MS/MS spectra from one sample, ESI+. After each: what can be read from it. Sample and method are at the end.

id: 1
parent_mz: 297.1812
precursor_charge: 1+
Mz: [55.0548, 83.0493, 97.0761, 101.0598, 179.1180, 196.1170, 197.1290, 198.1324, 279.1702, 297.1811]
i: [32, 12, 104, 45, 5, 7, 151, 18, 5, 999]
label: ["C4H7+", "C5H7O+", "C5H9N2+", "C5H9O2+", null, null, "C10H17N2O2+", null, null, "precursor"]
Call: Best ion formula, uncertain: C15H25N2O4+. RT = 131 s

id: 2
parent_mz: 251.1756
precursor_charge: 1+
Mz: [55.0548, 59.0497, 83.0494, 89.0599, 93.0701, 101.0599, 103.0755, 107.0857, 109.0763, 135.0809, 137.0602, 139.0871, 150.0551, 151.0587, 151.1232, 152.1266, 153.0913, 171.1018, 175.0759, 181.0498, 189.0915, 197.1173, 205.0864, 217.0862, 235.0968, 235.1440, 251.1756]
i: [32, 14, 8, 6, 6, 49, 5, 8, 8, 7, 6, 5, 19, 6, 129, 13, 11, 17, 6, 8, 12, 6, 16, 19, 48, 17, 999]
label: ["C4H7+", "C3H7O+", "C5H7O+", null, "C7H9+", "C5H9O2+", null, "C8H11+", "C6H9N2+", "C9H11O+", "C8H9O2+", null, "C8H8NO2+", null, "C9H15N2+", null, "C9H13O2+", null, null, null, null, null, null, null, null, "C13H19N2O2+", "precursor"]
Call: Composition C14H23N2O2+; not identified further. RT = 130 s

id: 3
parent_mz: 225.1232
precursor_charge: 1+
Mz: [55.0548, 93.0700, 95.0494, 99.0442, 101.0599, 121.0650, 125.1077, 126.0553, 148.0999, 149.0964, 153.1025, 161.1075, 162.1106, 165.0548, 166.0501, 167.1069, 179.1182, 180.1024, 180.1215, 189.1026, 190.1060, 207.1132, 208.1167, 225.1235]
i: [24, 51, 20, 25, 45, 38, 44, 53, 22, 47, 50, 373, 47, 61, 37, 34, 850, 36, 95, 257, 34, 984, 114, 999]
label: [null, "C7H9+", null, null, "C5H9O2+", null, "C7H13N2+", "C6H8NO2+", null, "C10H13O+", "C8H13N2O+", "C10H13N2+", null, "C9H9O3+", null, null, "C10H15N2O+", null, null, "C11H13N2O+", null, "C11H15N2O2+", null, "precursor"]
Call: C11H17N2O3+; most likely C11H16N2O3 as [M+H]+. No structure assigned. RT = 131 s

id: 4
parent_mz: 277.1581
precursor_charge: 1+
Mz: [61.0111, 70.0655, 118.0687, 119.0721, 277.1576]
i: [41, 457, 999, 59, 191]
label: ["C2H5S+", "C4H8N+", "C5H12NS+", null, "precursor"]
Call: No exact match. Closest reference: Met-Leu, CSCCC(N)C(=O)NC(CC(C)C)C(=O)O ([M+H]+ 263.1424), shifted by +14.0157 (+CH2). Likely C12H24N2O3S, observed as [M+H]+. Probably one more CH2 (methylated form or homolog); the site is not known. The formula is firmer than the structure. RT = 131 s

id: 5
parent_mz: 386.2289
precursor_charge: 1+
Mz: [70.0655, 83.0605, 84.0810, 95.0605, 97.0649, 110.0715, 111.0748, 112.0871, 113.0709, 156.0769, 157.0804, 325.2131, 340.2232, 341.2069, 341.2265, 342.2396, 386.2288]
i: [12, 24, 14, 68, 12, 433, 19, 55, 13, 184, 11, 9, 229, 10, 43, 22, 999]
label: [null, "C4H7N2+", null, "C5H7N2+", null, "C5H8N3+", null, "C5H10N3+", null, "C6H10N3O2+", null, null, "C17H30N3O4+", null, null, "C17H32N3O4+", "precursor"]
Call: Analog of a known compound (CCCCCC(C)NC(Cc1cnc[nH]1)C(=O)O); mass difference +132.0423, +C5H8O4. That gives C18H31N3O6 ([M+H]+). The link is tentative. RT = 119 s

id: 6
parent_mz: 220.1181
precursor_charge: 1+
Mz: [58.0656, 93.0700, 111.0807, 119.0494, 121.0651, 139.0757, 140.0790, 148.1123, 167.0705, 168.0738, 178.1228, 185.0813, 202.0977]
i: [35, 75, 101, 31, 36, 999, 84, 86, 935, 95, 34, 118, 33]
label: [null, "C7H9+", "C7H11O+", null, null, "C8H11O2+", null, null, "C9H11O3+", null, null, "C9H13O4+", null]
Call: C9H18NO5+; most likely C9H14O5 as [M+NH4]+. No structure assigned. RT = 126 s.
Chance of each structure for C9H14O5 [M+NH4]+: 4-oxononanedioic acid, O=C(O)CCCCC(=O)CCC(=O)O (11%) | 5-oxononanedioic acid, O=C(O)CCCC(=O)CCCC(=O)O (5%) | something else (84%)

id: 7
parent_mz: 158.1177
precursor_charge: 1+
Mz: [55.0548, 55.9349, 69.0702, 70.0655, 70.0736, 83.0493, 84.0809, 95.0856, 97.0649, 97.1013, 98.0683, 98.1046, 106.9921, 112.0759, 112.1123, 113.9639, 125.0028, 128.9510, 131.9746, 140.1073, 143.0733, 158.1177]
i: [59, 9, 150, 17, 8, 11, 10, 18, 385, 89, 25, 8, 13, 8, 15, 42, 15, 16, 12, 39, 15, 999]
label: ["C4H7+", null, "C5H9+", "C4H8N+", null, null, null, "C7H11+", "C6H9O+", "C7H13+", null, null, null, null, null, null, null, null, null, "C8H14NO+", null, "precursor"]
Call: Composition C8H16NO2+; not identified further. RT = 130 s

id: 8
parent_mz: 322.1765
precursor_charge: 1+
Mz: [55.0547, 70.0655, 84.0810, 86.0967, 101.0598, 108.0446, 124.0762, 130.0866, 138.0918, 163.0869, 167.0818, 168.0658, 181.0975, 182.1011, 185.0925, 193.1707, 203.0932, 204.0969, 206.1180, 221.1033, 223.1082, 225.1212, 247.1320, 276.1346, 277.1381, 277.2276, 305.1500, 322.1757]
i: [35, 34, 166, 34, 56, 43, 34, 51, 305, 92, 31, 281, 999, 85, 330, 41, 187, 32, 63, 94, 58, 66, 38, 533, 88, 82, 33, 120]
label: [null, null, "C5H10N+", null, "C5H9O2+", "C6H6NO+", null, "C6H12NO2+", "C8H12NO+", "C9H11N2O+", null, "C8H10NO3+", "C9H13N2O2+", null, "C8H13N2O3+", "C12H21N2+", null, null, "C12H16NO2+", null, "C11H15N2O3+", null, null, "C14H18N3O3+", null, null, null, "precursor"]
Call: Best ion formula, uncertain: C16H24N3O4+. This ion alone may not settle the call. RT = 132 s

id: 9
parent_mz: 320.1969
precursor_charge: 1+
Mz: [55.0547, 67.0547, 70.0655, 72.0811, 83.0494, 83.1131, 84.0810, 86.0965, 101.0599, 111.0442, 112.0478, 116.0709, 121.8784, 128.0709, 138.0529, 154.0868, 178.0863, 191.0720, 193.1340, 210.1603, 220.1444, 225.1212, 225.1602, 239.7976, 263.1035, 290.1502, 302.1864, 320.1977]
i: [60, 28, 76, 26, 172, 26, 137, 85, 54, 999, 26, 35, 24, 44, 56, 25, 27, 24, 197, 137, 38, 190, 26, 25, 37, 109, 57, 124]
label: ["C4H7+", null, "C4H8N+", null, "C5H7O+", null, "C5H10N+", "C5H12N+", "C5H9O2+", "C6H7O2+", null, null, null, "C6H10NO2+", null, null, null, null, "C11H17N2O+", "C11H20N3O+", null, null, null, null, null, "C15H20N3O3+", "C17H24N3O2+", "precursor"]
Call: Best ion formula, uncertain: C17H26N3O3+. RT = 119 s

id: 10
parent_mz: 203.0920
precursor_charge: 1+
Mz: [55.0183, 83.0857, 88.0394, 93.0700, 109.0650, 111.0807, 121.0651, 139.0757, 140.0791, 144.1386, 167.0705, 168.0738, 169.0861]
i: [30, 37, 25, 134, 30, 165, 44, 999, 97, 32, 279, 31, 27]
label: [null, null, null, "C7H9+", null, "C7H11O+", "C8H9O+", "C8H11O2+", null, null, "C9H11O3+", null, null]
Call: C9H15O5+; most likely C9H14O5 as [M+H]+. No structure assigned. RT = 125 s

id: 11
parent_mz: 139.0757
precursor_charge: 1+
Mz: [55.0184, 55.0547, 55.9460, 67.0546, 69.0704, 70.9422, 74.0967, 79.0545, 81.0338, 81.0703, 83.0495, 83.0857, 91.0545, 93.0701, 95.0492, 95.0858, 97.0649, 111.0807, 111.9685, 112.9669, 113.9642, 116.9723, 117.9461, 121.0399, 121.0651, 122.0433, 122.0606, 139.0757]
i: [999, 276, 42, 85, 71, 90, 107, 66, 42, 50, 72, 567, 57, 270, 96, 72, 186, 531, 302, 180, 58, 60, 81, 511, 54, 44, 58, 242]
label: ["C3H3O+", "C4H7+", null, "C5H7+", "C5H9+", null, null, "C6H7+", "C5H5O+", "C6H9+", "C5H7O+", "C6H11+", "C7H7+", "C7H9+", "C6H7O+", "C7H11+", "C6H9O+", "C7H11O+", null, null, null, null, null, null, "C8H9O+", null, null, "precursor"]
Call: Composition C8H11O2+; not identified further. Possibly formed in the source. RT = 126 s

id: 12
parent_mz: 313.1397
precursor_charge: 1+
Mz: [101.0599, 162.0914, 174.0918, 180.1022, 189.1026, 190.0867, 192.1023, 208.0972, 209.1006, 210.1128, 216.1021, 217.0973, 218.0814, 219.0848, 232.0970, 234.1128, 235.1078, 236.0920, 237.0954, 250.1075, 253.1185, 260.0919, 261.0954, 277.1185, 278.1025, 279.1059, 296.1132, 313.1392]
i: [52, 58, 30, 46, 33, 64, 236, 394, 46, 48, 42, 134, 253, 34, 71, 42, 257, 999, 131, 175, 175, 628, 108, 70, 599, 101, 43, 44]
label: ["C5H9O2+", "C10H12NO+", null, "C10H14NO2+", null, "C11H12NO2+", "C11H14NO2+", "C11H14NO3+", null, "C11H16NO3+", "C13H14NO2+", "C12H13N2O2+", "C12H12NO3+", null, "C13H14NO3+", "C13H16NO3+", "C12H15N2O3+", "C12H14NO4+", null, "C13H16NO4+", "C12H17N2O4+", "C14H14NO4+", null, "C14H17N2O4+", "C14H16NO5+", null, "C14H18NO6+", "precursor"]
Call: C14H21N2O6+; most likely C14H20N2O6 as [M+H]+. No structure assigned. RT = 118 s

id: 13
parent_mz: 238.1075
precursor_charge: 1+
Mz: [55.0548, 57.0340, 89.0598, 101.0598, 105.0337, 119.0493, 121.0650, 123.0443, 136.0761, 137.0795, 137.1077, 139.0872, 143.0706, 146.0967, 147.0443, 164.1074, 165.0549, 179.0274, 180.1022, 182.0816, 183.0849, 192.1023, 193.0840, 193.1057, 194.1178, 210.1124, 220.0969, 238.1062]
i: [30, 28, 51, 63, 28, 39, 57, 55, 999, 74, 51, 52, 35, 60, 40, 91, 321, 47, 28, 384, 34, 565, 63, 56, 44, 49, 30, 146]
label: [null, "C3H5O+", "C4H9O2+", null, null, "C8H7O+", "C8H9O+", "C7H7O2+", "C8H10NO+", null, null, null, null, null, "C9H7O2+", null, "C9H9O3+", null, null, "C9H12NO3+", null, "C11H14NO2+", null, null, null, null, "C12H14NO3+", "precursor"]
Call: [M+H]+ of C12H15NO4; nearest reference CCC(=O)NC(Cc1ccc(O)cc1)C(=O)O, or a close isomer. RT = 129 s

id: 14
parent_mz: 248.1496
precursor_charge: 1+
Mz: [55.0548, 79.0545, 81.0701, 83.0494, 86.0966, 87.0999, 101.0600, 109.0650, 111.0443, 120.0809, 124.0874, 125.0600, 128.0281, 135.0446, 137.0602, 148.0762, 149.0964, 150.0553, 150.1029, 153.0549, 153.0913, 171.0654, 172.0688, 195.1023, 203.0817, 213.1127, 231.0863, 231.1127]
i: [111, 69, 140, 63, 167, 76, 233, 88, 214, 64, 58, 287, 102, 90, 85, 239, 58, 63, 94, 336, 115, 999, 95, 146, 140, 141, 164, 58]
label: ["C4H7+", "C6H7+", "C6H9+", "C5H7O+", null, null, "C5H9O2+", "C7H9O+", "C6H7O2+", null, null, "C7H9O2+", null, "C8H7O2+", "C8H9O2+", null, "C10H13O+", "C8H8NO2+", null, "C8H9O3+", "C9H13O2+", "C8H11O4+", null, "C11H15O3+", null, "C11H17O4+", null, null]
Call: Composition C11H22NO5+; not identified further. RT = 126 s

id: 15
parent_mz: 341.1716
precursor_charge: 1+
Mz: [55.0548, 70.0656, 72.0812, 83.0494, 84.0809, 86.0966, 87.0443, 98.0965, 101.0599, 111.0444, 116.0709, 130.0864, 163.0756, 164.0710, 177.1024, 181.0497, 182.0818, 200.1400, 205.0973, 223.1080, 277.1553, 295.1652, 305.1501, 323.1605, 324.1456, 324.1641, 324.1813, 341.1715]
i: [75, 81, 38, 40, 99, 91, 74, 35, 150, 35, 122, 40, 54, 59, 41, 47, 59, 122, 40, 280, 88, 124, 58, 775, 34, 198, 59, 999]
label: ["C4H7+", "C4H8N+", "C4H10N+", "C5H7O+", "C5H10N+", "C5H12N+", "C4H7O2+", "C6H12N+", "C5H9O2+", "C6H7O2+", "C5H10NO2+", "C6H12NO2+", "C10H11O2+", "C9H10NO2+", "C10H13N2O+", "C9H9O4+", "C9H12NO3+", null, "C11H13N2O2+", "C11H15N2O3+", "C15H21N2O3+", "C15H23N2O4+", "C16H21N2O4+", "C16H23N2O5+", "C16H22NO6+", null, null, "precursor"]
Call: C16H25N2O6+; most likely C16H24N2O6 as [M+H]+. No structure assigned. RT = 132 s.
Chance of each structure for C16H24N2O6 [M+H]+: Miridesap, O=C(O)C1CCCN1C(=O)CCCCC(=O)N1CCCC1C(=O)O (14%) | CC(C)C1C(=O)N2CCCC2C2(O)OC(C(=O)O)(C(C)C)C(=O)N12 (3%) | something else (83%)

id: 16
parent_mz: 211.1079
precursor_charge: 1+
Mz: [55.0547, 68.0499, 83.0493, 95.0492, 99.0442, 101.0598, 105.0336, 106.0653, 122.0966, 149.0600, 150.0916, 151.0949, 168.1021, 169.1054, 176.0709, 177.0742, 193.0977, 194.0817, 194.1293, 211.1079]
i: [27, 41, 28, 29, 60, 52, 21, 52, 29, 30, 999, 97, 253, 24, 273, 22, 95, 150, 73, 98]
label: [null, "C4H6N+", null, null, "C5H7O2+", "C5H9O2+", null, "C7H8N+", null, null, "C9H12NO+", null, "C9H14NO2+", null, "C10H10NO2+", null, "C10H13N2O2+", "C10H12NO3+", null, "precursor"]
Call: Composition C10H15N2O3+; not identified further. RT = 129 s

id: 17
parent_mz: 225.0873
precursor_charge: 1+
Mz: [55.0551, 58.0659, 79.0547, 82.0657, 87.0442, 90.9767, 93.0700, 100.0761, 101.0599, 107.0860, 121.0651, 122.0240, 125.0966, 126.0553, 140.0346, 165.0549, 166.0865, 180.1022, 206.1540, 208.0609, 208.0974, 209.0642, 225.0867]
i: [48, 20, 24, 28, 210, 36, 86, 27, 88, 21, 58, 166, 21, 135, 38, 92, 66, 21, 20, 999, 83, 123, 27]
label: ["C4H7+", null, null, null, "C4H7O2+", null, "C7H9+", null, "C5H9O2+", null, "C8H9O+", "C6H4NO2+", null, "C6H8NO2+", null, "C9H9O3+", "C9H12NO2+", null, null, "C10H10NO4+", null, null, "precursor"]
Call: Composition C10H13N2O4+; not identified further. RT = 115 s.
Chance of each structure for C10H12N2O4 [M+H]+: 4-[(2-oxo-1H-pyridine-3-carbonyl)amino]butanoic acid, O=C(O)CCCNC(=O)c1ccc[nH]c1=O (34%) | something else (66%)

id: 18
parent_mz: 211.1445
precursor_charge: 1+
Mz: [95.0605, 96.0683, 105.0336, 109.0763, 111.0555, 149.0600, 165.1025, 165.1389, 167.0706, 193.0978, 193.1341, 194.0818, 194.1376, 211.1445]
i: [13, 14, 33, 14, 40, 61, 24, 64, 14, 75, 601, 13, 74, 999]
label: [null, null, "C7H5O+", null, "C5H7N2O+", null, null, "C10H17N2+", null, null, "C11H17N2O+", null, null, "precursor"]
Call: Composition C11H19N2O2+; not identified further. RT = 115 s

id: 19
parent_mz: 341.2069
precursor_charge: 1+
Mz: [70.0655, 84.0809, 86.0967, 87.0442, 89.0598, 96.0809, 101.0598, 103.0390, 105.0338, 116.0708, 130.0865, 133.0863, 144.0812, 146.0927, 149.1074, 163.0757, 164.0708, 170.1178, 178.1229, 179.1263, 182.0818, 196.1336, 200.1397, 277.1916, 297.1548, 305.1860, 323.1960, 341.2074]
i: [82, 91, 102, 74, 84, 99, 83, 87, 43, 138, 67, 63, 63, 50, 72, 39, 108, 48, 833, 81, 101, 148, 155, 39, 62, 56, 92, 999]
label: ["C4H8N+", "C5H10N+", "C5H12N+", "C4H7O2+", null, "C6H10N+", "C5H9O2+", "C4H7O3+", "C7H5O+", "C5H10NO2+", "C6H12NO2+", null, "C10H10N+", null, "C9H13N2+", "C10H11O2+", "C9H10NO2+", "C9H16NO2+", "C11H16NO+", null, "C9H12NO3+", "C11H18NO2+", null, "C16H25N2O2+", null, "C17H25N2O3+", "C17H27N2O4+", "precursor"]
Call: C17H29N2O5+; most likely C17H28N2O5 as [M+H]+. No structure assigned. RT = 121 s.
Chance of each structure for C17H28N2O5 [M+H]+: Perindoprilat, CCCC(NC(C)C(=O)N1C(C(=O)O)CC2CCCCC21)C(=O)O (17%) | something else (83%)

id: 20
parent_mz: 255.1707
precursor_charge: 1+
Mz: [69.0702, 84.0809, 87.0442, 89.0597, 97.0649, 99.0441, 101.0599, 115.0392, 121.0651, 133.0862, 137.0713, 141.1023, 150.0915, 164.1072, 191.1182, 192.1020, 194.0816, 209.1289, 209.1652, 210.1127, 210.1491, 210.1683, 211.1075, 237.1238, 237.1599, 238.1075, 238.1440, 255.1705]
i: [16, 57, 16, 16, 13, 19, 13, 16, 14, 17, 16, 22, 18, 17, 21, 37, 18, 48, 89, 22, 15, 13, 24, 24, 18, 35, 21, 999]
label: ["C5H9+", "C5H10N+", "C4H7O2+", null, "C6H9O+", "C5H7O2+", "C5H9O2+", "C5H7O3+", "C8H9O+", null, "C7H9N2O+", "C7H13N2O+", "C9H12NO+", "C10H14NO+", "C11H15N2O+", "C11H14NO2+", null, "C11H17N2O2+", "C12H21N2O+", "C11H16NO3+", "C12H20NO2+", null, "C10H15N2O3+", null, "C13H21N2O2+", null, "C13H20NO3+", "precursor"]
Call: Composition C13H23N2O3+; not identified further. RT = 130 s.
Chance of each structure for C13H22N2O3 [M+H]+: 2-amino-6-(3-cyclobut-2-en-1-ylpropanoylamino)hexanoic acid, NC(CCCCNC(=O)CCC1C=CC1)C(=O)O (33%) | something else (67%)

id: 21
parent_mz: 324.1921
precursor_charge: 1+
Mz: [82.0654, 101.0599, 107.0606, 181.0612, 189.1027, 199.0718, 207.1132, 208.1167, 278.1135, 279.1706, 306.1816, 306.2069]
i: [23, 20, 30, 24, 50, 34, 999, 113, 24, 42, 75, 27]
label: [null, null, null, null, "C11H13N2O+", null, "C11H15N2O2+", null, null, "C15H23N2O3+", "C16H24N3O3+", null]
Call: Best ion formula, uncertain: C16H26N3O4+. RT = 117 s

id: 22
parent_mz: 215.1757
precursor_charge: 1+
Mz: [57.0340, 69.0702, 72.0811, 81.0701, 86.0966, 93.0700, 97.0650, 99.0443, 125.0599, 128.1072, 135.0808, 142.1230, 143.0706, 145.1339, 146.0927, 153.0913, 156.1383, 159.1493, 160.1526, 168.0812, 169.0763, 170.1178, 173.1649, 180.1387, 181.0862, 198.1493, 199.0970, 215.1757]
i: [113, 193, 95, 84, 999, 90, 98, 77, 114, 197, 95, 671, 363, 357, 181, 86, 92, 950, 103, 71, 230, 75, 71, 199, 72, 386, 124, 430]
label: ["C3H5O+", "C5H9+", "C4H10N+", "C6H9+", "C5H12N+", "C7H9+", "C6H9O+", "C5H7O2+", null, "C7H14NO+", null, "C8H16NO+", null, "C7H17N2O+", null, null, "C9H18NO+", "C8H19N2O+", null, null, null, "C9H16NO2+", "C9H21N2O+", "C11H18NO+", null, "C11H20NO2+", null, "precursor"]
Call: C11H23N2O2+; most likely C11H22N2O2 as [M+H]+. No structure assigned. Likely class: Carboxylic acids and derivatives. RT = 132 s.
Chance of each structure for C11H22N2O2 [M+H]+: N-[5-(propanoylamino)pentyl]propanamide, CCC(=O)NCCCCCNC(=O)CC (48%) | something else (52%)

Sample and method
Organism or sample type: Homo sapiens
Mass spectrometer: Q Exactive
Study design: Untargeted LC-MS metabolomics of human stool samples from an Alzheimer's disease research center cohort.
Sample: material: stool
Data set: U19 Stanford ADRC Samples
Repository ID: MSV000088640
